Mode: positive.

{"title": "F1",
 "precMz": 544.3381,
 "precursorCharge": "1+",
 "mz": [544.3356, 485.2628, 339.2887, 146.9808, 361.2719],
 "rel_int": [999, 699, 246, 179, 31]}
Ion C26H52NNaO7P+, likely [M+Na]+ of C26H52NO7P; structure open. Likely class: Glycerophospholipids. Estimated probability 0.98. Elutes at 1.6 min.
Fragment ions: 544.3356 = precursor | 485.2628 = C23H43NaO7P+ (loss of C3H9N) | 146.9808 = C2H5NaO4P+

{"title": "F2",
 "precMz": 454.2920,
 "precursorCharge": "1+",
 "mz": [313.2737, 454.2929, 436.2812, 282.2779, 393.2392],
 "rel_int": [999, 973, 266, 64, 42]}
lysophosphatidylethanolamine; LPE 16:0; C21H44NO7P; [M+H]+. Branching and the place of the chain on the backbone are not determined. Elutes at 1.7 min.
Fragment ions: 454.2929 = precursor | 436.2812 = C21H43NO6P+ (loss of H2O) | 393.2392 = C19H38O6P+ (loss of C2H7NO) | 313.2737 = C19H37O3+ (loss of C2H8NO4P) | 282.2779 = C18H36NO+ (loss of C3H9O6P)

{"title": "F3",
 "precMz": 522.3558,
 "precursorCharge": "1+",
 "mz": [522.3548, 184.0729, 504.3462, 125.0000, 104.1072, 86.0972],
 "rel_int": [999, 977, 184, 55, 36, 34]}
[M+H]+ of LPC 18:1, C26H52NO7P (rule-based lipid annotation). Elutes at 1.8 min.
Fragment ions: 522.3548 = precursor | 504.3462 = C26H51NO6P+ (loss of H2O) | 184.0729 = C5H15NO4P+ | 125.0000 = C2H6O4P+

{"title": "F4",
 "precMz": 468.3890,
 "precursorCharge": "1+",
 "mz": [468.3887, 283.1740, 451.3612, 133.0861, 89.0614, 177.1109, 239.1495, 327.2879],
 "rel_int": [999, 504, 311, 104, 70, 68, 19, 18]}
Ion C24H54NO7+, likely [M+NH4]+ of C24H50O7; structure open. Likely class: Organooxygen compounds. Estimated probability 0.98. Elutes at 1.8 min.
Fragment ions: 468.3887 = precursor | 451.3612 = C24H51O7+ (loss of NH3) | 283.1740 = C12H27O7+ (loss of C12H27N)
Candidates for C24H50O7 [M+NH4]+, with the chance of each: Hexaethylene glycol monododecyl ether, CCCCCCCCCCCCOCCOCCOCCOCCOCCOCCO: 0.45 | CCCCCCCCCCC(C)OCCOCCOCCOCCOCCOCCO (in silico): 0.04 | CCCCCCCC(CCCC)OCCOCCOCCOCCOCCOCCO: 0.03 | other: 0.48

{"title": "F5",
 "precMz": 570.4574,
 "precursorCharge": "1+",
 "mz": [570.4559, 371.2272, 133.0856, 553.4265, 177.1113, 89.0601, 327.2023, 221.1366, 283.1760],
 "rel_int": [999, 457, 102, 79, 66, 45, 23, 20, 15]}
Ion C29H64NO9+, likely [M+NH4]+ of C29H60O9; structure open. Likely class: Organooxygen compounds. Estimated probability 0.96. Elutes at 1.9 min.
Fragment ions: 570.4559 = precursor | 371.2272 = C16H35O9+ (loss of C13H29N) | 327.2023 = C14H31O8+ | 177.1113 = C8H17O4+ | 133.0856 = C6H13O3+ | 89.0601 = C4H9O2+
Candidates for C29H60O9 [M+NH4]+, with the chance of each: CCCCCCCCCCCC(C)OCCOCCOCCOCCOCCOCCOCCOCCO: 0.23 | CCCCCCCCCCCCCOCCOCCOCCOCCOCCOCCOCCOCCO: 0.06 | CCCCCCC(CCCCCC)OCCOCCOCCOCCOCCOCCOCCOCCO (in silico): 0.03 | other: 0.68

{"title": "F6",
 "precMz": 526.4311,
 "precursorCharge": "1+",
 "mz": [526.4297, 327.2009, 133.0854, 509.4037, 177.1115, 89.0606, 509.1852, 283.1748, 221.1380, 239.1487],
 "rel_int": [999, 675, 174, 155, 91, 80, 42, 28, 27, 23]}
Ion C27H60NO8+, likely [M+NH4]+ of C27H56O8; structure open. Likely class: Organooxygen compounds. Estimated probability 0.92. Elutes at 2.0 min.
Fragment ions: 526.4297 = precursor | 509.4037 = C27H57O8+ (loss of NH3) | 327.2009 = C14H31O8+ (loss of C13H29N) | 283.1748 = C12H27O7+

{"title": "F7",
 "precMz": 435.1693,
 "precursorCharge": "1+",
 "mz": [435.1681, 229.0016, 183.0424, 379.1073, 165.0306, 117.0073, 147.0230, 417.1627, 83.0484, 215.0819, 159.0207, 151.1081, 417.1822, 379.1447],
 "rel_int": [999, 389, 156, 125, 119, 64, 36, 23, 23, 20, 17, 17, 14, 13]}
Ion C19H33O7P2+, likely [M+H]+ of C19H32O7P2; structure open. Likely class: Benzene and substituted derivatives. Estimated probability 0.93. Elutes at 2.0 min.
Fragment ions: 435.1681 = precursor | 379.1073 = C15H25O7P2+ (loss of C4H8) | 229.0016 = C5H11O6P2+ | 215.0819 = C10H16O3P+ | 165.0306 = C5H10O4P+ | 159.0207 = C6H8O3P+ | 83.0484 = C5H7O+
Candidates for C19H32O7P2 [M+H]+, with the chance of each: CC(C)(C)c1ccc(OP2OCC(CO)(COP(O)O)CO2)c(C(C)(C)C)c1 (in silico): 0.20 | other: 0.80

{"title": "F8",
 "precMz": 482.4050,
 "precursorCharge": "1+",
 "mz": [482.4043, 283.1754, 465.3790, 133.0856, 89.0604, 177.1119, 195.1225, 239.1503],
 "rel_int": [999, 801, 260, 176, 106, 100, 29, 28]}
Ion C25H56NO7+, likely [M+NH4]+ of C25H52O7; structure open. Likely class: Organooxygen compounds. Estimated probability 0.94. Elutes at 2.0 min.
Fragment ions: 482.4043 = precursor | 465.3790 = C25H53O7+ (loss of NH3) | 283.1754 = C12H27O7+ (loss of C13H29N)
Candidates for C25H52O7 [M+NH4]+, with the chance of each: CCCCCCCCCCCCCOCCOCCOCCOCCOCCOCCO: 0.22 | CCCCCCCCCCCC(C)OCCOCCOCCOCCOCCOCCO (in silico): 0.10 | other: 0.68

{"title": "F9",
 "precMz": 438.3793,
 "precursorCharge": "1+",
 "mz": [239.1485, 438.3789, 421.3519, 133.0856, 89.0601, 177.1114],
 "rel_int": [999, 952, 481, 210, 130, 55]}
Ion C23H52NO6+, likely [M+NH4]+ of C23H48O6; structure open. Likely class: Organooxygen compounds. Estimated probability 0.98. Elutes at 2.0 min.
Fragment ions: 438.3789 = precursor | 421.3519 = C23H49O6+ (loss of NH3) | 239.1485 = C10H23O6+ (loss of C13H29N)
Candidates for C23H48O6 [M+NH4]+, with the chance of each: 2-[2-[2-[2-(2-tridecoxyethoxy)ethoxy]ethoxy]ethoxy]ethanol, CCCCCCCCCCCCCOCCOCCOCCOCCOCCO: 0.20 | CCCCCCCCCCCC(C)OCCOCCOCCOCCOCCO (in silico): 0.08 | CC(C)CC(C)CCCC(C)CCOCCOCCOCCOCCOCCO: 0.03 | other: 0.69

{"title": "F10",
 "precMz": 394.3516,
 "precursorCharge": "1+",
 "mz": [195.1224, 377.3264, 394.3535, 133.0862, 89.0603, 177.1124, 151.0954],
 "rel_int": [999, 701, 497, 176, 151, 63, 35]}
Ion C21H48NO5+, likely [M+NH4]+ of C21H44O5; structure open. Likely class: Organooxygen compounds. Estimated probability 0.95. Elutes at 2.2 min.
Fragment ions: 394.3535 = precursor | 377.3264 = C21H45O5+ (loss of NH3) | 195.1224 = C8H19O5+ (loss of C13H29N)
Candidates for C21H44O5 [M+NH4]+, with the chance of each: 2-[2-[2-(2-tridecoxyethoxy)ethoxy]ethoxy]ethanol, CCCCCCCCCCCCCOCCOCCOCCOCCO: 0.26 | 2-[2-[2-[2-(11-methyldodecoxy)ethoxy]ethoxy]ethoxy]ethanol, CC(C)CCCCCCCCCCOCCOCCOCCOCCO: 0.03 | other: 0.71

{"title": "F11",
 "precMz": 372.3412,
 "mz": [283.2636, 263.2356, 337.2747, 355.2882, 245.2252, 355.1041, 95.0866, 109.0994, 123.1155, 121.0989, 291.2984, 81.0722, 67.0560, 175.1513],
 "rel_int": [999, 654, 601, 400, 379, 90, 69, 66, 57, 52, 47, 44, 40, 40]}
No annotation. Elutes at 2.3 min.

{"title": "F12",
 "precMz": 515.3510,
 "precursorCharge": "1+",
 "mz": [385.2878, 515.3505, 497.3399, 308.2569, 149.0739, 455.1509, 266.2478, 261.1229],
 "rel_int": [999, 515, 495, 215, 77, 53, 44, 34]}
Ion C27H51N2O5S+, likely [M+H]+ of C27H50N2O5S; structure open. Likely class: Fatty Acyls. Estimated probability 0.90. Elutes at 2.5 min.
Fragment ions: 515.3505 = precursor | 497.3399 = C27H49N2O4S+ (loss of H2O) | 385.2878 = C21H41N2O2S+ (loss of C6H10O3) | 308.2569 = C19H34NO2+ | 266.2478 = C17H32NO+ | 149.0739 = C5H13N2OS+
Candidates for C27H50N2O5S [M+H]+, with the chance of each: CCCCCCC=CCCCCCCCC(=O)SCCNC(=O)CCNC(=O)C(O)C(C)(C)CO (in silico): 0.17 | other: 0.83

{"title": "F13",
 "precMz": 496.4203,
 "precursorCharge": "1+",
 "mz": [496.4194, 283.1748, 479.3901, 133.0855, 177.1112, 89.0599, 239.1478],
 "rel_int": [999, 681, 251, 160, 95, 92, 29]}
Ion C26H58NO7+, likely [M+NH4]+ of C26H54O7; structure open. Likely class: Organooxygen compounds. Estimated probability 0.99. Elutes at 2.5 min.
Fragment ions: 496.4194 = precursor | 283.1748 = C12H27O7+ | 239.1478 = C10H23O6+
Candidates for C26H54O7 [M+NH4]+, with the chance of each: 3,6,9,12,15,18-Hexaoxadotriacontan-1-ol, CCCCCCCCCCCCCCOCCOCCOCCOCCOCCOCCO: 0.30 | CCCCCCCCCCCCC(C)OCCOCCOCCOCCOCCOCCO (in silico): 0.07 | other: 0.63

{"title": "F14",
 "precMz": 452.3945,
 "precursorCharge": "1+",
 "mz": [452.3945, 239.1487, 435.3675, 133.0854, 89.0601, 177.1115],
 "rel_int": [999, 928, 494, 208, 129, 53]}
Ion C24H54NO6+, likely [M+NH4]+ of C24H50O6; structure open. Likely class: Organooxygen compounds. Estimated probability 0.98. Elutes at 2.5 min.
Fragment ions: 452.3945 = precursor | 435.3675 = C24H51O6+ (loss of NH3) | 239.1487 = C10H23O6+
Candidates for C24H50O6 [M+NH4]+, with the chance of each: CCCCCCCCCCCCCCOCCOCCOCCOCCOCCO: 0.43 | CCCCCCCCCCCCC(C)OCCOCCOCCOCCOCCO (in silico): 0.05 | other: 0.52

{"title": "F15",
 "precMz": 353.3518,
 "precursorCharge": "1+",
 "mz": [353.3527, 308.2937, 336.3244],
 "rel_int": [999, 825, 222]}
Ion formula C22H45N2O+; adduct and structure open. Estimated probability 1.00. Elutes at 2.8 min.
Fragment ions: 353.3527 = precursor | 336.3244 = C22H42NO+ (loss of NH3) | 308.2937 = C20H38NO+ (loss of C2H7N)

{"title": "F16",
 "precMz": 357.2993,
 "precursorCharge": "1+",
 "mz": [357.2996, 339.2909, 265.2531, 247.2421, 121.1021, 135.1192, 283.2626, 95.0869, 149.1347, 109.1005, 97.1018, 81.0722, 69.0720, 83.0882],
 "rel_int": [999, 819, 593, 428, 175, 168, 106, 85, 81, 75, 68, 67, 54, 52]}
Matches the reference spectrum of MG 18:1: C21H40O4, ion [M+H]+. Class: monoacylglycerol. Elutes at 2.8 min.
Fragment ions: 357.2996 = precursor | 339.2909 = C21H39O3+ (loss of H2O) | 283.2626 = C18H35O2+ (loss of C3H6O2) | 265.2531 = C18H33O+ (loss of C3H8O3) | 247.2421 = C18H31+ (loss of C3H10O4) | 121.1021 = C9H13+ | 109.1005 = C8H13+ | 97.1018 = C7H13+

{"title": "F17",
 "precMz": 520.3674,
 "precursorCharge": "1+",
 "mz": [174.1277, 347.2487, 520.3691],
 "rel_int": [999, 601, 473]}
Ion formula C36H46N3+; adduct and structure open. Estimated probability 0.98. Elutes at 2.8 min.
Fragment ions: 520.3691 = precursor | 347.2487 = C24H31N2+ (loss of C12H15N) | 174.1277 = C12H16N+

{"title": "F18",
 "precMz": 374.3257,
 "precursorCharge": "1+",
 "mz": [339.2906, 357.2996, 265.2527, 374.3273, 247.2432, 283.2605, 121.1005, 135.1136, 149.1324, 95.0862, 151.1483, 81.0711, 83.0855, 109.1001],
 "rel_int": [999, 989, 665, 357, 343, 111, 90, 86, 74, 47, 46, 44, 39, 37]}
Lipid MG 18:1 (C21H40O4, [M+NH4]+); chains and positions are not fixed. Estimated probability 0.91. Elutes at 3.0 min.
Fragment ions: 374.3273 = precursor | 357.2996 = C21H41O4+ (loss of NH3) | 339.2906 = C21H39O3+ (loss of H2O + NH3) | 265.2527 = C18H33O+ (loss of C3H11NO3) | 247.2432 = C18H31+ (loss of C3H13NO4) | 151.1483 = C11H19+ | 149.1324 = C11H17+ | 121.1005 = C9H13+ | 95.0862 = C7H11+

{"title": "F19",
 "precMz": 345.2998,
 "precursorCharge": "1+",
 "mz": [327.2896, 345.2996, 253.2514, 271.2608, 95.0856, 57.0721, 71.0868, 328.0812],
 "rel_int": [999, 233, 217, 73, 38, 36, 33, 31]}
Ion formula C20H41O4+; adduct and structure open. Likely class: Glycerolipids. Estimated probability 1.00. Elutes at 3.1 min.
Fragment ions: 345.2996 = precursor | 327.2896 = C20H39O3+ (loss of H2O) | 253.2514 = C17H33O+ (loss of C3H8O3)

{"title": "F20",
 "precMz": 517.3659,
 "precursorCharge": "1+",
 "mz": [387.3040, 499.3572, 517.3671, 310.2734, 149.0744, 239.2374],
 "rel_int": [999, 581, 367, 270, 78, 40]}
Ion C27H53N2O5S+, likely [M+H]+ of C27H52N2O5S; structure open. Likely class: Fatty Acyls. Estimated probability 0.95. Elutes at 3.2 min.
Fragment ions: 517.3671 = precursor | 499.3572 = C27H51N2O4S+ (loss of H2O) | 387.3040 = C21H43N2O2S+ (loss of C6H10O3) | 310.2734 = C19H36NO2+ | 239.2374 = C16H31O+ | 149.0744 = C5H13N2OS+
Candidates for C27H52N2O5S [M+H]+, with the chance of each: CCCCCCCCCCCCCCCC(=O)SCCNC(=O)CCNC(=O)C(O)C(C)(C)CO (in silico): 0.17 | other: 0.83

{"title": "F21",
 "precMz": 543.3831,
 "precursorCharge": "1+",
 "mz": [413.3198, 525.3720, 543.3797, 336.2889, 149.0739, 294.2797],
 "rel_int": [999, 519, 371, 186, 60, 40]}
Ion C29H55N2O5S+, likely [M+H]+ of C29H54N2O5S; structure open. Likely class: Fatty Acyls. Estimated probability 0.95. Elutes at 3.3 min.
Fragment ions: 543.3797 = precursor | 525.3720 = C29H53N2O4S+ (loss of H2O) | 413.3198 = C23H45N2O2S+ (loss of C6H10O3) | 336.2889 = C21H38NO2+ | 294.2797 = C19H36NO+ | 149.0739 = C5H13N2OS+
Candidates for C29H54N2O5S [M+H]+, with the chance of each: CCCCCCCCC=CCCCCCCCC(=O)SCCNC(=O)CCNC(=O)C(O)C(C)(C)CO (in silico): 0.17 | other: 0.83

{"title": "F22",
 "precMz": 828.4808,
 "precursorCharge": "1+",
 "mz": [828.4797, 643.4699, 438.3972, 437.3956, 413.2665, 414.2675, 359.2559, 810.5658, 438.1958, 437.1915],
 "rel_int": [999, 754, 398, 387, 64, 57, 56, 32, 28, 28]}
phosphatidylserine; PS 40:10; C46H70NO10P; [M+H]+. Sum composition; the individual chains are not resolved. Elutes at 4.1 min.
Fragment ions: 828.4797 = precursor | 359.2559 = C23H35O3+

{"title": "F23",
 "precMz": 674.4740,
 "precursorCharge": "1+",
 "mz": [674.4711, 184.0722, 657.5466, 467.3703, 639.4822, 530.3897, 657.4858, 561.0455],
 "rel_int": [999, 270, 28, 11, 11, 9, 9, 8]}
[M+H]+ of PC 28:2, C36H68NO8P (rule-based lipid annotation). Only the total of carbons and double bonds is known. Elutes at 4.4 min.
Fragment ions: 674.4711 = precursor | 467.3703 = C28H51O5+ | 184.0722 = C5H15NO4P+

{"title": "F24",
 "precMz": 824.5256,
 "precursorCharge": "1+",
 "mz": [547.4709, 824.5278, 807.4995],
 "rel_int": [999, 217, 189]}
Ion C41H79NO13P+, likely [M+NH4]+ of C41H75O13P; structure open. Likely class: Glycerophospholipids. Estimated probability 1.00. Elutes at 4.5 min.
Fragment ions: 824.5278 = precursor | 807.4995 = C41H76O13P+ (loss of NH3) | 547.4709 = C35H63O4+

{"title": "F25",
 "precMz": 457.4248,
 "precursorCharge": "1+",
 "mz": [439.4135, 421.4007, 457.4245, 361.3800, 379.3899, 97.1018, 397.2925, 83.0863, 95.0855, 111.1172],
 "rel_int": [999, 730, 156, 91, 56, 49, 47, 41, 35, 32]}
Ion C28H57O4+, likely [M+H]+ of C28H56O4; structure open. Likely class: Fatty Acyls. Estimated probability 0.99. Elutes at 4.5 min.
Fragment ions: 457.4245 = precursor | 439.4135 = C28H55O3+ (loss of H2O) | 97.1018 = C7H13+ | 83.0863 = C6H11+

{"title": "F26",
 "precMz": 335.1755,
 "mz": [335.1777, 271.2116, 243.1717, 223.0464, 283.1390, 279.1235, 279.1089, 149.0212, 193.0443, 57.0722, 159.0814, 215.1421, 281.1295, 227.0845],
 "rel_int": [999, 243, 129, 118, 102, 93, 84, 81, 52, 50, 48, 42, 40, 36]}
No confident match or formula. Elutes at 4.6 min.

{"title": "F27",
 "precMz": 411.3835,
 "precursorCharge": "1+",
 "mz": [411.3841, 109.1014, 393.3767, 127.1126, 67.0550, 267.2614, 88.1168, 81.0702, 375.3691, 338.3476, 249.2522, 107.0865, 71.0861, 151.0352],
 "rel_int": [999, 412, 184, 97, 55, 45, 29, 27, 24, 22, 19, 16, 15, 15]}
Ion formula C26H51O3+; adduct and structure open. Likely class: Fatty Acyls. Estimated probability 1.00. Elutes at 4.6 min.
Fragment ions: 411.3841 = precursor | 127.1126 = C8H15O+ | 109.1014 = C8H13+ | 81.0702 = C6H9+ | 67.0550 = C5H7+

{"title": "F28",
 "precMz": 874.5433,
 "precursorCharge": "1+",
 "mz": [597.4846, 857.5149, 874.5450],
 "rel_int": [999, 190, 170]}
PI 36:5, C45H77O13P, [M+NH4]+; phosphatidylinositol by its class-specific fragments. Elutes at 4.7 min.
Fragment ions: 874.5450 = precursor | 857.5149 = C45H78O13P+ (loss of NH3)

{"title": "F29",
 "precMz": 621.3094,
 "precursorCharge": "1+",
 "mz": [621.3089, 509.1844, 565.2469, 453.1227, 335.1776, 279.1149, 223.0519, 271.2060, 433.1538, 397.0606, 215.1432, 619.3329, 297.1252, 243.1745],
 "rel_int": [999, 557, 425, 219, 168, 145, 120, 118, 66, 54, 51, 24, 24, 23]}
Ion C33H51O7P2+, likely [M+H]+ of C33H50O7P2; structure open. Likely class: Benzene and substituted derivatives. Estimated probability 0.95. Elutes at 4.8 min.
Fragment ions: 621.3089 = precursor | 565.2469 = C29H43O7P2+ (loss of C4H8) | 509.1844 = C25H35O7P2+ (loss of C8H16) | 453.1227 = C21H27O7P2+ (loss of C12H24) | 433.1538 = C19H31O7P2+ (loss of C14H20) | 397.0606 = C17H19O7P2+ | 297.1252 = C15H22O4P+ | 279.1149 = C15H20O3P+ | 271.2060 = C19H27O+ | 243.1745 = C17H23O+ | 223.0519 = C11H12O3P+ | 215.1432 = C15H19O+
Candidates for C33H50O7P2 [M+H]+, with the chance of each: CC(C)(C)c1ccc(OP2OCC3(CO2)COP(=O)(Oc2ccc(C(C)(C)C)cc2C(C)(C)C)OC3)c(C(C)(C)C)c1: 0.30 | CC(C)(C)c1ccc(OP2(=O)OCC3(CO2)COP(=O)(c2ccc(C(C)(C)C)cc2C(C)(C)C)OC3)c(C(C)(C)C)c1 (in silico): 0.04 | other: 0.66

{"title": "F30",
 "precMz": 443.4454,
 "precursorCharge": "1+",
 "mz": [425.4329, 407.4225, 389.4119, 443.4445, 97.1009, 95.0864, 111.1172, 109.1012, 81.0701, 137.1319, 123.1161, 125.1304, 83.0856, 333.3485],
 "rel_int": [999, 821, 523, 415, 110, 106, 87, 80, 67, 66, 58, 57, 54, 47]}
Ion formula C28H59O3+; adduct and structure open. Likely class: Fatty Acyls. Estimated probability 0.98. Elutes at 4.9 min.
Fragment ions: 443.4445 = precursor | 425.4329 = C28H57O2+ (loss of H2O) | 407.4225 = C28H55O+ (loss of 2 H2O) | 389.4119 = C28H53+ (loss of 3 H2O) | 137.1319 = C10H17+ | 123.1161 = C9H15+ | 111.1172 = C8H15+ | 109.1012 = C8H13+ | 97.1009 = C7H13+ | 95.0864 = C7H11+ | 83.0856 = C6H11+ | 81.0701 = C6H9+

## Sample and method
Method: QTOF positive mode
Run type: pooled QC
Project: Metabolomics Workbench ST000722 - GNPS - Metabolomics of Diapause in Aedes albopictus
